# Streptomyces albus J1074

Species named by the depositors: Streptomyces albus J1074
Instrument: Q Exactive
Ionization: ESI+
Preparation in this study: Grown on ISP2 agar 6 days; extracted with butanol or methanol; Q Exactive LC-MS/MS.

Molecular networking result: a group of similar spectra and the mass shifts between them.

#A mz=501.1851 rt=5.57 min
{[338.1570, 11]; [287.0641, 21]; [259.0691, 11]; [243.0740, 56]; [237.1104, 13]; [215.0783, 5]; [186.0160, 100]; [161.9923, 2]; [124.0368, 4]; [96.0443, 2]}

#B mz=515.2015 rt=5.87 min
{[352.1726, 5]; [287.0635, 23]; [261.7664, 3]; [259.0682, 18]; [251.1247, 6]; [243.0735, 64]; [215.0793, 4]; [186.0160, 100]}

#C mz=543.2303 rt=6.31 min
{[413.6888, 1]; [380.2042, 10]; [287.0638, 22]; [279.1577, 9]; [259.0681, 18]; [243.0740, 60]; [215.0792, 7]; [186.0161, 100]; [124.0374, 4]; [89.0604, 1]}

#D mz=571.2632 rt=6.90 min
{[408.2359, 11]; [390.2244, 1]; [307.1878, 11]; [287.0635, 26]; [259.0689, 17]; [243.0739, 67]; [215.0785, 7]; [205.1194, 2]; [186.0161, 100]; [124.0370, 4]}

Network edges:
D vs B: delta m/z 56.0618, +C4H8
D vs C: delta m/z 28.0329, +C2H4
B vs A: delta m/z 14.0164, +CH2

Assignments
D: Main product ions: 287.0635 C12H12N2NaO5+, 243.0739 C11H12N2NaO3+, 186.0161 C8H5NNaO3+. Antimycin A, C28H40N2O9, [M+Na]+, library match (level 2). SMILES C(=O)(NC1C(=O)OC(C)C(OC(=O)CC(C)C)C(CCCCCC)C(=O)OC1C)c1cccc(NC=O)c1O
B: Fragment formulas: 243.0735 C11H12N2NaO3+, 186.0160 C8H5NNaO3+. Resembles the [M+Na]+ spectrum of Antimycin A (CCCCCCC1C(=O)OC(C)C(NC(=O)c2cccc(NC=O)c2O)C(=O)OC(C)C1OC(=O)CC(C)C, m/z 571.2626); the precursor differs by -C4H8. That gives C24H32N2O9 ([M+Na]+).
C: Likely formula C26H36N2O9 ([M+Na]+, ion C26H36N2NaO9+).
A: B -CH2, so C23H30N2O9 as [M+Na]+; structure inferred from the neighbour only.
